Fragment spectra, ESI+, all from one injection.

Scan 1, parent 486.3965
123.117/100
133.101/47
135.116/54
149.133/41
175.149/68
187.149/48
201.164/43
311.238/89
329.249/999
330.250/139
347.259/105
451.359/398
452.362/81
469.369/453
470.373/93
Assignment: Ion C31H52NO3+, likely [M+NH4]+ of C31H48O3; structure open. Estimated probability 0.89. Observed at 13.3 min.
Fragment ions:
187.149 C14H19+
201.164 C15H21+
311.238 C22H31O+
329.249 C22H33O2+
347.259 C22H35O3+
451.359 C31H47O2+ (H2O + NH3 lost)
469.369 C31H49O3+ (NH3 lost)

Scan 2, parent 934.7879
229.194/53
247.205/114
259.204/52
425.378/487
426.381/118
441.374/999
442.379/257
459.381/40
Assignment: No annotation. Observed at 12.9 min.

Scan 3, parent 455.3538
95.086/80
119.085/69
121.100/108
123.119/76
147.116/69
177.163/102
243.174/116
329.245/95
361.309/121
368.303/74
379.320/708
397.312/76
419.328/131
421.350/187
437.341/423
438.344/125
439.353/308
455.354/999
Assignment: Ion formula C30H47O3+; adduct and structure open. Estimated probability 0.95. Observed at 12.9 min.
Fragment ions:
95.086 C7H11+
177.163 C13H21+
243.174 C17H23O+
361.309 C24H41O2+ (C6H6O lost)
379.320 C24H43O3+ (C6H4 lost)
397.312 C27H41O2+ (C3H6O lost)
437.341 C30H45O2+ (H2O lost)
455.354 C30H47O3+ precursor

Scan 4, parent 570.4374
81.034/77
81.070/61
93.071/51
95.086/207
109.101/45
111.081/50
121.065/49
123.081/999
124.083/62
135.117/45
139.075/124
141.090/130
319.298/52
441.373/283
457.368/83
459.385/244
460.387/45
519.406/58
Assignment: Ion C32H60NO7+, likely [M+NH4]+ of C32H56O7; structure open. Estimated probability 0.95. Observed at 13.4 min.
Fragment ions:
81.034 C5H5O+
81.070 C6H9+
93.071 C7H9+
95.086 C7H11+
109.101 C8H13+
111.081 C7H11O+
121.065 C8H9O+
123.081 C8H11O+
139.075 C8H11O2+
141.090 C8H13O2+
441.373 C30H49O2+
457.368 C30H49O3+
459.385 C30H51O3+

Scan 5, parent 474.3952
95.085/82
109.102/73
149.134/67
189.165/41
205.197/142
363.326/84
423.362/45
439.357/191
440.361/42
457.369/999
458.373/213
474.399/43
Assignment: Ion formula C30H52NO3+; adduct and structure open. Estimated probability 1.00. Observed at 13.6 min.
Fragment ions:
95.085 C7H11+
109.102 C8H13+
189.165 C14H21+
205.197 C15H25+
363.326 C24H43O2+
439.357 C30H47O2+ (H2O + NH3 lost)
457.369 C30H49O3+ (NH3 lost)
474.399 C30H52NO3+ precursor

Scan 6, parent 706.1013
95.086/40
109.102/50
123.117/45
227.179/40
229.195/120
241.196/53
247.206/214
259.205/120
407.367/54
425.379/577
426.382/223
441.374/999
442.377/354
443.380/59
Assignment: No confident match or formula. Observed at 12.8 min.

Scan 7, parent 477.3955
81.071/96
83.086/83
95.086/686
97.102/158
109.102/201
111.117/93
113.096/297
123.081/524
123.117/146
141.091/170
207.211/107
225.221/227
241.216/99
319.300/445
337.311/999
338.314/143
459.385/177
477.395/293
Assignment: Ion formula C30H53O4+; adduct and structure open. Estimated probability 0.99. Observed at 13.2 min.
Fragment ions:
81.071 C6H9+
83.086 C6H11+
95.086 C7H11+
97.102 C7H13+
109.102 C8H13+
111.117 C8H15+
113.096 C7H13O+
123.081 C8H11O+
141.091 C8H13O2+
207.211 C15H27+
225.221 C15H29O+
241.216 C15H29O2+
319.300 C22H39O+
337.311 C22H41O2+
459.385 C30H51O3+ (H2O lost)
477.395 C30H53O4+ precursor

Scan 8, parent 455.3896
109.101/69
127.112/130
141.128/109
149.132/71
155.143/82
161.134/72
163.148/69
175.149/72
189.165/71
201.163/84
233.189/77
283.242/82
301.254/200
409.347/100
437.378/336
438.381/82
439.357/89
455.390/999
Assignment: Ion formula C31H51O2+; adduct and structure open. Estimated probability 0.99. Observed at 13.5 min.
Fragment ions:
109.101 C8H13+
127.112 C8H15O+
141.128 C9H17O+
155.143 C10H19O+
189.165 C14H21+
283.242 C21H31+
301.254 C21H33O+
409.347 C29H45O+ (C2H6O lost)
437.378 C31H49O+ (H2O lost)
439.357 C30H47O2+ (CH4 lost)
455.390 C31H51O2+ precursor

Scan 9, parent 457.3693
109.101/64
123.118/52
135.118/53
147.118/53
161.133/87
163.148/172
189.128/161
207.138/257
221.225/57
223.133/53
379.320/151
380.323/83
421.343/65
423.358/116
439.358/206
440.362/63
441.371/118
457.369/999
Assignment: Ion formula C30H49O3+; adduct and structure open. Estimated probability 0.99. Observed at 13.0 min.
Fragment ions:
109.101 C8H13+
189.128 C13H17O+
207.138 C13H19O2+
223.133 C13H19O3+
379.320 C24H43O3+ (C6H6 lost)
439.358 C30H47O2+ (H2O lost)
457.369 C30H49O3+ precursor

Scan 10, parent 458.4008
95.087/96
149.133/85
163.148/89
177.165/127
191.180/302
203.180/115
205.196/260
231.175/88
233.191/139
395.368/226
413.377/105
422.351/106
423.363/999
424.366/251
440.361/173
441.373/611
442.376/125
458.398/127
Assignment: Ion formula C30H52NO2+; adduct and structure open. Estimated probability 1.00. Observed at 13.4 min.
Fragment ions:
95.087 C7H11+
177.165 C13H21+
191.180 C14H23+
203.180 C15H23+
205.196 C15H25+
231.175 C16H23O+
233.191 C16H25O+
395.368 C29H47+ (CH5NO2 lost)
413.377 C29H49O+ (CH3NO lost)
423.363 C30H47O+ (H2O + NH3 lost)
441.373 C30H49O2+ (NH3 lost)
458.398 C30H52NO2+ precursor

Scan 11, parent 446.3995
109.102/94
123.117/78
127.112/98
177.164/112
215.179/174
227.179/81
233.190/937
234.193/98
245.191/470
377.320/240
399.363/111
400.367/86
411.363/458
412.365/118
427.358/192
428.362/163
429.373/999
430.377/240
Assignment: Ion formula C29H52NO2+; adduct and structure open. Class: Steroids and steroid derivatives. Estimated probability 0.97. Observed at 13.0 min.
Fragment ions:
109.102 C8H13+
127.112 C8H15O+
177.164 C13H21+
215.179 C16H23+
227.179 C17H23+
233.190 C16H25O+
245.191 C17H25O+
399.363 C28H47O+ (CH5NO lost)
411.363 C29H47O+ (H2O + NH3 lost)
429.373 C29H49O2+ (NH3 lost)

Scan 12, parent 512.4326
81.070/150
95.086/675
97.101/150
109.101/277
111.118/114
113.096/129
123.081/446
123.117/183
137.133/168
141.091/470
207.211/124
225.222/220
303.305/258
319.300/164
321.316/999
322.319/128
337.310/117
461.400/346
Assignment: Ion C30H58NO5+, likely [M+NH4]+ of C30H54O5; structure open. Estimated probability 0.99. Observed at 13.2 min.
Fragment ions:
81.070 C6H9+
95.086 C7H11+
97.101 C7H13+
109.101 C8H13+
111.118 C8H15+
113.096 C7H13O+
123.081 C8H11O+
137.133 C10H17+
141.091 C8H13O2+
207.211 C15H27+
225.222 C15H29O+
303.305 C22H39+
319.300 C22H39O+
321.316 C22H41O+
337.310 C22H41O2+

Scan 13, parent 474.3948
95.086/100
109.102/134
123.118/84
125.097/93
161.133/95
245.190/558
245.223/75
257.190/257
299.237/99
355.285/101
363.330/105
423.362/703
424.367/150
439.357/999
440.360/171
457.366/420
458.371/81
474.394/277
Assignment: Ion C30H52NO3+, likely [M+NH4]+ of C30H48O3; structure open. Estimated probability 0.94. Observed at 13.4 min.
Fragment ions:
95.086 C7H11+
109.102 C8H13+
125.097 C8H13O+
245.190 C17H25O+
257.190 C18H25O+
299.237 C21H31O+
439.357 C30H47O2+ (H2O + NH3 lost)
474.394 C30H52NO3+ precursor

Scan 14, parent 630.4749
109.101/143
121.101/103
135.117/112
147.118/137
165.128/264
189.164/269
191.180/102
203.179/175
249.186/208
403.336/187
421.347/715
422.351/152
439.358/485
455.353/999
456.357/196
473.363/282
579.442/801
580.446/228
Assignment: Ion C38H64NO6+, likely [M+NH4]+ of C38H60O6; structure open. Estimated probability 0.96. Observed at 13.1 min.
Fragment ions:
109.101 C8H13+
165.128 C11H17O+
189.164 C14H21+
191.180 C14H23+
203.179 C15H23+
249.186 C16H25O2+
421.347 C30H45O+
439.358 C30H47O2+
455.353 C30H47O3+
473.363 C30H49O4+

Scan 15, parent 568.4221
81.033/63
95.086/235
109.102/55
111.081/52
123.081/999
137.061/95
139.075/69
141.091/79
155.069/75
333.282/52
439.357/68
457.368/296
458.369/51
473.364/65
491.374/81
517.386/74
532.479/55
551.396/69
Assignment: Ion C32H58NO7+, likely [M+NH4]+ of C32H54O7; structure open. Estimated probability 0.94. Observed at 13.6 min.
Fragment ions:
81.033 C5H5O+
95.086 C7H11+
109.102 C8H13+
111.081 C7H11O+
123.081 C8H11O+
137.061 C8H9O2+
141.091 C8H13O2+
333.282 C22H37O2+
439.357 C30H47O2+
457.368 C30H49O3+
473.364 C30H49O4+ (C2H9NO3 lost)
491.374 C30H51O5+ (C2H7NO2 lost)
551.396 C32H55O7+ (NH3 lost)

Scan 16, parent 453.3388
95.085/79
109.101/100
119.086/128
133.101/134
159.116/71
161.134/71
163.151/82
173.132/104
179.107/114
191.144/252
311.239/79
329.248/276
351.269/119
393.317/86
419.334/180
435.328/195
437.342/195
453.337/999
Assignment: Ion formula C30H45O3+; adduct and structure open. Estimated probability 1.00. Observed at 13.1 min.
Fragment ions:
95.085 C7H11+
109.101 C8H13+
119.086 C9H11+
179.107 C11H15O2+
191.144 C13H19O+
311.239 C22H31O+
329.248 C22H33O2+
351.269 C25H35O+
393.317 C28H41O+ (C2H4O2 lost)
435.328 C30H43O2+ (H2O lost)
453.337 C30H45O3+ precursor

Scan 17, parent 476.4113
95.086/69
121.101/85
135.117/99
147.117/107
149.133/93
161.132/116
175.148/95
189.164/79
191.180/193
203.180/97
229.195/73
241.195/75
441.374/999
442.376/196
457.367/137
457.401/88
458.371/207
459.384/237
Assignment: Ion C30H54NO3+, likely [M+NH4]+ of C30H50O3; structure open. Estimated probability 0.98. Observed at 12.9 min.
Fragment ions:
95.086 C7H11+
189.164 C14H21+
191.180 C14H23+
203.180 C15H23+
229.195 C17H25+
241.195 C18H25+
441.374 C30H49O2+ (H2O + NH3 lost)
459.384 C30H51O3+ (NH3 lost)

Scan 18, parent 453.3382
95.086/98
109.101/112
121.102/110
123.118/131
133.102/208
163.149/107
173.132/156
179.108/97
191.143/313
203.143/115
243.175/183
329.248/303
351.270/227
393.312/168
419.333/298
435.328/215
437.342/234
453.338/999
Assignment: Ion formula C30H45O3+; adduct and structure open. Estimated probability 1.00. Observed at 13.1 min.
Fragment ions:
95.086 C7H11+
109.101 C8H13+
173.132 C13H17+
179.108 C11H15O2+
191.143 C13H19O+
203.143 C14H19O+
243.175 C17H23O+
329.248 C22H33O2+
351.270 C25H35O+
435.328 C30H43O2+ (H2O lost)
453.338 C30H45O3+ precursor

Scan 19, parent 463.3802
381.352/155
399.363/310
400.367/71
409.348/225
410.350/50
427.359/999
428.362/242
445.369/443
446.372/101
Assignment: Ion formula C29H51O4+; adduct and structure open. Estimated probability 1.00. Observed at 13.0 min.
Fragment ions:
381.352 C28H45+ (CH6O4 lost)
399.363 C28H47O+ (CH2O2 + H2O lost)
409.348 C29H45O+ (3 H2O lost)
427.359 C29H47O2+ (2 H2O lost)
445.369 C29H49O3+ (H2O lost)

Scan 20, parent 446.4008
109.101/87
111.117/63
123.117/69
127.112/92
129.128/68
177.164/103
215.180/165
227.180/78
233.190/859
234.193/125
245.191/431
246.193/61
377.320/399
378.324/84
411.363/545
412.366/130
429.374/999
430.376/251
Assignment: Ion formula C29H52NO2+; adduct and structure open. Class: Steroids and steroid derivatives. Estimated probability 0.97. Observed at 13.1 min.
Fragment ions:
109.101 C8H13+
111.117 C8H15+
127.112 C8H15O+
129.128 C8H17O+
177.164 C13H21+
215.180 C16H23+
227.180 C17H23+
233.190 C16H25O+
245.191 C17H25O+
411.363 C29H47O+ (H2O + NH3 lost)
429.374 C29H49O2+ (NH3 lost)

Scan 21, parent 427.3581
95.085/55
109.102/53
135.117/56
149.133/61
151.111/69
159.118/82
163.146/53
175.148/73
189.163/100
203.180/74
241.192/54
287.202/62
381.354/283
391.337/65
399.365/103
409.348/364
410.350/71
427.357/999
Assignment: Ion formula C29H47O2+; adduct and structure open. Estimated probability 0.97. Possibly an in-source product of scan 19. Observed at 13.0 min.
Fragment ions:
95.085 C7H11+
109.102 C8H13+
203.180 C15H23+
287.202 C19H27O2+
381.354 C28H45+ (CH2O2 lost)
391.337 C29H43+ (2 H2O lost)
399.365 C28H47O+ (CO lost)
409.348 C29H45O+ (H2O lost)
427.357 C29H47O2+ precursor

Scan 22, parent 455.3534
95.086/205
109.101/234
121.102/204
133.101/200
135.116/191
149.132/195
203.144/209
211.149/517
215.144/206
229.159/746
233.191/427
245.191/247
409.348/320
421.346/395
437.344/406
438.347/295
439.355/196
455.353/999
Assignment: Ion formula C30H47O3+; adduct and structure open. Estimated probability 1.00. Observed at 13.3 min.
Fragment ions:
95.086 C7H11+
109.101 C8H13+
203.144 C14H19O+
211.149 C16H19+
215.144 C15H19O+
229.159 C16H21O+
233.191 C16H25O+
245.191 C17H25O+
409.348 C29H45O+ (CH2O2 lost)
437.344 C30H45O2+ (H2O lost)
455.353 C30H47O3+ precursor

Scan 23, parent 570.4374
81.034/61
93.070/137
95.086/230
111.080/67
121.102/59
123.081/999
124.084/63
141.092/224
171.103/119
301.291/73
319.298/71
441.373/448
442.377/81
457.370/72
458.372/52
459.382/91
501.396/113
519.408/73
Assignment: Ion C32H60NO7+, likely [M+NH4]+ of C32H56O7; structure open. Estimated probability 0.95. Observed at 13.2 min.
Fragment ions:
81.034 C5H5O+
93.070 C7H9+
95.086 C7H11+
111.080 C7H11O+
123.081 C8H11O+
141.092 C8H13O2+
171.103 C9H15O3+
301.291 C22H37+
441.373 C30H49O2+
457.370 C30H49O3+
459.382 C30H51O3+

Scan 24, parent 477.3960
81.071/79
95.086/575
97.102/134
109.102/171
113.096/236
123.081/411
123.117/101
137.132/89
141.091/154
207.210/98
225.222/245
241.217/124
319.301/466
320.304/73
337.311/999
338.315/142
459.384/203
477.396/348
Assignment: Ion formula C30H53O4+; adduct and structure open. Estimated probability 0.99. Observed at 13.2 min.
Fragment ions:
81.071 C6H9+
95.086 C7H11+
97.102 C7H13+
109.102 C8H13+
113.096 C7H13O+
123.081 C8H11O+
137.132 C10H17+
141.091 C8H13O2+
225.222 C15H29O+
241.217 C15H29O2+
319.301 C22H39O+
337.311 C22H41O2+
459.384 C30H51O3+ (H2O lost)
477.396 C30H53O4+ precursor

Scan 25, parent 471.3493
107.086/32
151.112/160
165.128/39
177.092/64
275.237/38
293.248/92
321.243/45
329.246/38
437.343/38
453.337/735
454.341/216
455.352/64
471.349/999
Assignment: Ion formula C30H47O4+; adduct and structure open. Estimated probability 0.99. Observed at 13.1 min.
Fragment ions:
107.086 C8H11+
151.112 C10H15O+
165.128 C11H17O+
177.092 C11H13O2+
275.237 C19H31O+
293.248 C19H33O2+
321.243 C20H33O3+
453.337 C30H45O3+ (H2O lost)
471.349 C30H47O4+ precursor

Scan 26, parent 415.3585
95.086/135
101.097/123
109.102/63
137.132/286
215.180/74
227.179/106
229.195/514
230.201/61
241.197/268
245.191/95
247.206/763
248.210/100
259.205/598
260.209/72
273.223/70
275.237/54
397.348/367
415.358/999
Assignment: Ion formula C28H47O2+; adduct and structure open. Estimated probability 1.00. Observed at 13.6 min.
Fragment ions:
95.086 C7H11+
101.097 C6H13O+
109.102 C8H13+
137.132 C10H17+
215.180 C16H23+
227.179 C17H23+
229.195 C17H25+
241.197 C18H25+
245.191 C17H25O+
247.206 C17H27O+
259.205 C18H27O+
273.223 C19H29O+
275.237 C19H31O+
397.348 C28H45O+ (H2O lost)
415.358 C28H47O2+ precursor

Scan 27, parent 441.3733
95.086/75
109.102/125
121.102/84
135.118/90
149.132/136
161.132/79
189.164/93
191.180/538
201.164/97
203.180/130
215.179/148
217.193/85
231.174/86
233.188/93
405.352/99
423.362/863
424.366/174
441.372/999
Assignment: Ion formula C30H49O2+; adduct and structure open. Class: Prenol lipids. Estimated probability 1.00. Observed at 13.5 min.
Fragment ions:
95.086 C7H11+
109.102 C8H13+
189.164 C14H21+
191.180 C14H23+
201.164 C15H21+
203.180 C15H23+
215.179 C16H23+
231.174 C16H23O+
405.352 C30H45+ (2 H2O lost)
423.362 C30H47O+ (H2O lost)
441.372 C30H49O2+ precursor

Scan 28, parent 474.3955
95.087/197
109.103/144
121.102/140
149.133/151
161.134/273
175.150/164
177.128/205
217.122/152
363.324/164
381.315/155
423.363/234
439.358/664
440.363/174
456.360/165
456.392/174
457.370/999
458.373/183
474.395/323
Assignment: Ion formula C30H52NO3+; adduct and structure open. Estimated probability 1.00. Observed at 13.2 min.
Fragment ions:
95.087 C7H11+
177.128 C12H17O+
217.122 C14H17O2+
381.315 C27H41O+ (C3H11NO2 lost)
439.358 C30H47O2+ (H2O + NH3 lost)
456.360 C30H48O3+•
457.370 C30H49O3+ (NH3 lost)
474.395 C30H52NO3+ precursor

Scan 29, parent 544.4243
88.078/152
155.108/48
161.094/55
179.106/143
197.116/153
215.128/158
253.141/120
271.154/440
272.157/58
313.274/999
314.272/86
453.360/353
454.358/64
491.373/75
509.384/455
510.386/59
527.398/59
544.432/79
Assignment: Unassigned. Observed at 13.6 min.

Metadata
Source given for the study: eudicotyledons
Acquired on: Maxis II q-TOF
Preparation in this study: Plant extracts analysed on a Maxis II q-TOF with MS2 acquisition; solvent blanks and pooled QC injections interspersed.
Study: Various plant parts
